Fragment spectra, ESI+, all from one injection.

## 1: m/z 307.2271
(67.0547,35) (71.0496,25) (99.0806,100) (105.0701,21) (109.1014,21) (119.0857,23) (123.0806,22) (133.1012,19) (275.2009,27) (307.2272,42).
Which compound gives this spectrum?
Peaks explained: 275.2009 C18H27O2+, 99.0806 C6H11O+, 71.0496 C4H7O+, 67.0547 C5H7+. The ion is C19H31O3+. It comes off at 11.1 min.

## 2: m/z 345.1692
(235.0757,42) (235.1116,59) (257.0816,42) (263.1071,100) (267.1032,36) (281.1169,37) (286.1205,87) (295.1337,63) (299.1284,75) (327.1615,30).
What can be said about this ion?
Fragment formulas: 299.1284 C18H19O4+, 295.1337 C19H19O3+, 281.1169 C18H17O3+, 263.1071 C18H15O2+, 257.0816 C15H13O4+, 235.1116 C17H15O+. C20H25O5+; most likely C20H24O5 as [M+H]+. No structure assigned. Likely class: Benzene and substituted derivatives. It comes off at 8.9 min.
Candidates for C20H24O5 [M+H]+, with the chance of each: C=CCc1cc(OC)c(O)c(-c2cc(CC(C)O)cc(OC)c2O)c1 (in silico) (0.07) | C=CCc1cc(OC)c(O)c(-c2cc(CCCO)cc(OC)c2O)c1 (in silico) (0.04) | other (0.89)

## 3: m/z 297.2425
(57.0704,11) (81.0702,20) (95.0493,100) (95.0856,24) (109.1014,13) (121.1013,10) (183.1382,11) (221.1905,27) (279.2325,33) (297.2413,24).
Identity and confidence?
Assigned ions: 279.2325 C18H31O2+, 95.0493 C6H7O+. Level 3: related to FA 18:1, with +O -H2 (+13.9793 Da). So [M+H]+ of C18H32O3. The link is tentative. It comes off at 11.5 min.

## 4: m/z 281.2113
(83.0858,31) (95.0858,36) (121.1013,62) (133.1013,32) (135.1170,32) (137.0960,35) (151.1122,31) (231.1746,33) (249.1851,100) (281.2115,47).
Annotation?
Main product ions: 249.1851 C16H25O2+, 231.1746 C16H23O+, 151.1122 C10H15O+, 137.0960 C9H13O+, 135.1170 C10H15+, 95.0858 C7H11+. The ion is C17H29O3+. It comes off at 9.7 min.

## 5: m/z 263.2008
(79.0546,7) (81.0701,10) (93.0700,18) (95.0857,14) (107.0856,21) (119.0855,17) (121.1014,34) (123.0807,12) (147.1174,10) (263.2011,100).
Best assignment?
The ion is C17H27O2+. It comes off at 9.3 min.

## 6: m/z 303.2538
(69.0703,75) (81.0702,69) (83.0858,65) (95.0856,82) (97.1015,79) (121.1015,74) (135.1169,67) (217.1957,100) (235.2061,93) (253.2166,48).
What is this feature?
Fragment formulas: 235.2061 C16H27O+, 217.1957 C16H25+, 97.1015 C7H13+, 95.0856 C7H11+. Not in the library, but it fragments like Nephrosteranic acid (CCCCCCCCCCCC1OC(=O)C(C)C1C(=O)O) offset by +4.0313 = +H4. Ion C17H35O4+, neutral C17H34O4. Reads as four more hydrogens. Treat the relationship as a lead only. It comes off at 9.9 min.

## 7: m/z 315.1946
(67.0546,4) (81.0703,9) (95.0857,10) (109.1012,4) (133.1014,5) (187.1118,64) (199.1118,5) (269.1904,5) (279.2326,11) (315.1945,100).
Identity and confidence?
Peaks explained: 187.1118 C13H15O+, 95.0857 C7H11+, 81.0703 C6H9+. C20H27O3+; most likely C20H26O3 as [M+H]+. No structure assigned. Likely class: Prenol lipids. It comes off at 10.9 min.
Candidates for C20H26O3 [M+H]+, with the chance of each: CC(C)c1ccc2c(c1)C(=O)CC1C(C)(C(=O)O)CCCC21C (0.19) | CC(C)c1ccc2c(c1)C(=O)CC1C(C)(OC=O)CCCC21C (0.11) | CC(C)c1ccc2c(c1)CC(=O)C1C(C)(C(=O)O)CCCC21C (0.04) | CC(C)c1ccc2c(c1)C(=O)CC1(C)C(C(=O)O)CCCC21C (0.03) | other (0.63)

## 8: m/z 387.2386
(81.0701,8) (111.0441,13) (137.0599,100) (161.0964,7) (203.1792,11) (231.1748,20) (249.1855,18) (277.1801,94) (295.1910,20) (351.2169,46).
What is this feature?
Main product ions: 277.1801 C17H25O3+, 137.0599 C8H9O2+. C20H35O7+; most likely C20H34O7 as [M+H]+. No structure assigned. It comes off at 8.8 min.
Candidates for C20H34O7 [M+H]+, with the chance of each: CC1=C(C)C(O)(CCCCCCCCCCC(=O)OCC(O)CO)OC1=O (in silico) (0.15) | other (0.85)

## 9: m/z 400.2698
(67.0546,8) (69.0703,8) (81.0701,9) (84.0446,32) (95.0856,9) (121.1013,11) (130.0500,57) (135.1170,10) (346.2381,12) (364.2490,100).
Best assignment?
Fragment formulas: 364.2490 C21H34NO4+, 346.2381 C21H32NO3+, 135.1170 C10H15+, 130.0500 C5H8NO3+, 95.0856 C7H11+, 84.0446 C4H6NO+. The ion is C21H38NO6+. It comes off at 9.0 min.
Candidates for C21H37NO6 [M+H]+, with the chance of each: O=C(O)C1CCC(=O)N1C(=O)CCCCCCCCCCCCCC(O)CO (in silico) (0.04) | CCCCCCC(O)C(O)CCCCCCCC(=O)N1C(=O)CCC1C(=O)O (in silico) (0.04) | O=C(O)C1CCC(=O)N1C(=O)CCCCCCCCC(O)CCCCCCO (in silico) (0.03) | other (0.89)

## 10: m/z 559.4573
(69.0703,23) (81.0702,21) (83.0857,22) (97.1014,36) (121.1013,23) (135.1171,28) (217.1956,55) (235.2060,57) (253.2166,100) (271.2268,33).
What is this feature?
Fragment formulas: 253.2166 C16H29O2+, 235.2060 C16H27O+. Best ion formula, uncertain: C32H63O7+. It comes off at 11.2 min.
Candidates for C32H62O7 [M+H]+, with the chance of each: O=C(O)CCCCCCCCC(O)CCCCCCOC(=O)CCCCCCCCC(O)CCCCCCO (0.07) | O=C(O)CCCCCCCCC(CCCCCCO)OC(=O)CCCCCCCCC(O)CCCCCCO (0.06) | other (0.87)

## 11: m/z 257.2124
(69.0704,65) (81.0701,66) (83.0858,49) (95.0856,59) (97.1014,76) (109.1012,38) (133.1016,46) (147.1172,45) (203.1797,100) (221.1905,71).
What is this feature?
Main product ions: 203.1797 C15H23+, 97.1014 C7H13+. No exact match. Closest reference: 16-hydroxypalmitic acid, O=C(O)CCCCCCCCCCCCCCCO ([M+H]+ 273.2424), shifted by -16.0313 (-CH4). Formula C15H28O3, [M+H]+. The link is tentative. It comes off at 10.2 min.

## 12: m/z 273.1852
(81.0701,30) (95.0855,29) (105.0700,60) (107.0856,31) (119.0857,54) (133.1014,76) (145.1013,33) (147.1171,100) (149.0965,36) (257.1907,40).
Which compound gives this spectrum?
Main product ions: 149.0965 C10H13O+, 147.1171 C11H15+, 145.1013 C11H13+, 119.0857 C9H11+, 107.0856 C8H11+, 105.0700 C8H9+. The ion is C18H25O2+. It comes off at 9.1 min.

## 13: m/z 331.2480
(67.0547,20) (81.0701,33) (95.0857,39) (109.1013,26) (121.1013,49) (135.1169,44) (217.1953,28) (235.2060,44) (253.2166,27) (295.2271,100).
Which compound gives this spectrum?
Fragments: 295.2271 C18H31O3+, 235.2060 C16H27O+, 135.1169 C10H15+. C18H35O5+; most likely C18H34O5 as [M+H]+. No structure assigned. It comes off at 10.3 min.

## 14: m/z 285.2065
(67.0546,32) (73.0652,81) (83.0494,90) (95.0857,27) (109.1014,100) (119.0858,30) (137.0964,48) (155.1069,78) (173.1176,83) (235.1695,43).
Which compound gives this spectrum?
The ion is C16H29O4+. It comes off at 9.6 min.

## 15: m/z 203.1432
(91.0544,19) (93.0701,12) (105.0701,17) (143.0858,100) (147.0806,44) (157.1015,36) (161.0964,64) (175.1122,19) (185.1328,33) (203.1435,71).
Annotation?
Fragment formulas: 161.0964 C11H13O+, 143.0858 C11H11+. The ion is C14H19O+. It comes off at 8.7 min.

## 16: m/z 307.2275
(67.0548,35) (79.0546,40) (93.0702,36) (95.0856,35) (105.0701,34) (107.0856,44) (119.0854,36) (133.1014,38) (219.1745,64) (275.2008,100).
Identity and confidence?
Assigned ions: 275.2008 C18H27O2+, 219.1745 C15H23O+, 107.0856 C8H11+, 79.0546 C6H7+. The ion is C19H31O3+. It comes off at 11.5 min.

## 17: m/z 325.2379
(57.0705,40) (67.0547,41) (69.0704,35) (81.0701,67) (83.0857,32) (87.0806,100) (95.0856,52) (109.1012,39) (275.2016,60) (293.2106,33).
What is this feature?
Main product ions: 275.2016 C18H27O2+, 95.0856 C7H11+, 87.0806 C5H11O+, 81.0701 C6H9+, 67.0547 C5H7+, 57.0705 C4H9+. The ion is C19H33O4+. It comes off at 10.9 min.

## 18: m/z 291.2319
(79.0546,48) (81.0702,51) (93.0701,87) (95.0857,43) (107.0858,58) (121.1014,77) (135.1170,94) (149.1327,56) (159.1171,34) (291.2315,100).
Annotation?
Main product ions: 149.1327 C11H17+, 135.1170 C10H15+, 107.0858 C8H11+, 93.0701 C7H9+, 81.0702 C6H9+, 79.0546 C6H7+. The ion is C19H31O2+. Likely class: Fatty Acyls. It comes off at 11.4 min.

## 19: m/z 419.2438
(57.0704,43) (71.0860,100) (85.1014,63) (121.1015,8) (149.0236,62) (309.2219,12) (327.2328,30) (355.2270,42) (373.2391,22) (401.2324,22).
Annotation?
Main product ions: 85.1014 C6H13+, 71.0860 C5H11+. The ion is C24H35O6+. It comes off at 10.1 min.

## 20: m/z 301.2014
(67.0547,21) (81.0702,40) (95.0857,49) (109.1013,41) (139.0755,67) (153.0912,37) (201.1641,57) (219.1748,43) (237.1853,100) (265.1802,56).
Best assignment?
Fragments: 237.1853 C15H25O2+, 139.0755 C8H11O2+. C16H29O5+; most likely C16H28O5 as [M+H]+. No structure assigned. It comes off at 8.6 min.
Candidates for C16H28O5 [M+H]+, with the chance of each: O=C(O)CCCCCCCC(=O)CCCCCCC(=O)O (in silico) (0.11) | other (0.89)

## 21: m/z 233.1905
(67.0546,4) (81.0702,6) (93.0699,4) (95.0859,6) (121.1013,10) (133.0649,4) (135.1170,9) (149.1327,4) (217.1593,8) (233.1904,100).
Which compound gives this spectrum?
Fragments: 217.1593 C15H21O+, 135.1170 C10H15+, 95.0859 C7H11+. The ion is C16H25O+. It comes off at 11.4 min.

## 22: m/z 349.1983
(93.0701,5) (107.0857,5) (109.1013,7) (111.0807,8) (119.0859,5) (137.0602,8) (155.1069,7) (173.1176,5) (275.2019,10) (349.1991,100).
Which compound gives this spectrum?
The ion is C18H30NaO5+. Another ion of the same compound would help confirm this. It comes off at 10.7 min.

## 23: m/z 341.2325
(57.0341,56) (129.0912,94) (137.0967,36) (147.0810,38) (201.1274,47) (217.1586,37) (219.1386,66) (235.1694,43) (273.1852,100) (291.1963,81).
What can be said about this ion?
Fragment formulas: 291.1963 C18H27O3+, 273.1852 C18H25O2+, 129.0912 C7H13O2+, 57.0341 C3H5O+. The ion is C19H33O5+. It comes off at 9.4 min.

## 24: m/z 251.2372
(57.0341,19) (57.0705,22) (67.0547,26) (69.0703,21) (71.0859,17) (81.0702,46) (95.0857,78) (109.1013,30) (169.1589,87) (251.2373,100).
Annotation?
Main product ions: 169.1589 C11H21O+, 95.0857 C7H11+, 81.0702 C6H9+. The ion is C17H31O+. Likely class: Organooxygen compounds. It comes off at 11.4 min.

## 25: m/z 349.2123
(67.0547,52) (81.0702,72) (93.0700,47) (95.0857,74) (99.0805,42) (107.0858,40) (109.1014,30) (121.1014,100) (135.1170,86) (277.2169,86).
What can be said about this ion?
Fragment formulas: 277.2169 C18H29O2+, 135.1170 C10H15+. C19H29N2O4+ fits the precursor and fragments; [M+H]+ of C19H28N2O4. Structure not assigned. It comes off at 9.6 min.

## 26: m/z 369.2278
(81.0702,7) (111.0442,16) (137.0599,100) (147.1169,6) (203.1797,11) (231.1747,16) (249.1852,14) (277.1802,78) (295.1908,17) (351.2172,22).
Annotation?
Assigned ions: 351.2172 C20H31O5+, 295.1908 C17H27O4+, 277.1802 C17H25O3+, 137.0599 C8H9O2+. The ion is C20H33O6+. It comes off at 8.8 min.

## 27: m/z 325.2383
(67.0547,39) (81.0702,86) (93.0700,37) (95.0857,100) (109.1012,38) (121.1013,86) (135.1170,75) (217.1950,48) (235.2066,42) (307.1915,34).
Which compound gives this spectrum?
Main product ions: 217.1950 C16H25+, 135.1170 C10H15+, 95.0857 C7H11+, 81.0702 C6H9+. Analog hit: Nephrosteranic acid | CCCCCCCCCCCC1OC(=O)C(C)C1C(=O)O | [M+H]+ | delta +26.0157 | +C2H2. Ion C19H33O4+, neutral C19H32O4. Probably C2H2 more (two carbons and a double bond); the site is not known. The scaffold is a hypothesis. It comes off at 9.3 min.

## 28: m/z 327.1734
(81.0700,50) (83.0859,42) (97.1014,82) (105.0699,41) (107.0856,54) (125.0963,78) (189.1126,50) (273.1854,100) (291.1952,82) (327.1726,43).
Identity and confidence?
Fragment formulas: 125.0963 C8H13O+, 97.1014 C7H13+. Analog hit: FA 18:3;O2 | [M+H-H2O]+ | delta +33.9610 | +Cl -H. That gives C18H28ClO3+. The scaffold is a hypothesis. It comes off at 10.3 min.

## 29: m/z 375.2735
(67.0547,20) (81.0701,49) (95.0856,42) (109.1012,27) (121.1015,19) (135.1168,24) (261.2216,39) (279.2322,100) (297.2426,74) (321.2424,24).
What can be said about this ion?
C20H39O6+; most likely C20H38O6 as [M+H]+. No structure assigned. Likely class: Fatty Acyls. It comes off at 9.8 min.

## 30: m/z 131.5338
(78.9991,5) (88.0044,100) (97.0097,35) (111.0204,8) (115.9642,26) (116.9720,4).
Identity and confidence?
Not annotated. It comes off at 10.4 min.

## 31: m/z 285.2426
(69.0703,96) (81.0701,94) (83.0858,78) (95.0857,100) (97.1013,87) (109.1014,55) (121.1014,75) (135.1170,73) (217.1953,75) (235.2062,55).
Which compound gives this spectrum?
Assigned ions: 95.0857 C7H11+, 81.0701 C6H9+, 69.0703 C5H9+. The ion is C17H33O3+. Likely class: Fatty Acyls. It comes off at 10.0 min.

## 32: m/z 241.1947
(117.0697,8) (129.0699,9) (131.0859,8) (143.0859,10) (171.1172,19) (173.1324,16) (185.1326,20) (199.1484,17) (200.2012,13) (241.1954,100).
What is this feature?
Fragment formulas: 199.1484 C15H19+, 185.1326 C14H17+, 173.1324 C13H17+, 171.1172 C13H15+, 143.0859 C11H11+, 129.0699 C10H9+. The ion is C18H25+. It comes off at 11.3 min.

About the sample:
MS platform: Q Exactive
This injection: material: Pickles; extract: methanol-water 1:1; method: reverse phase C18, positive ESI, Q Exactive
Dataset: Burger ingredients common human diet
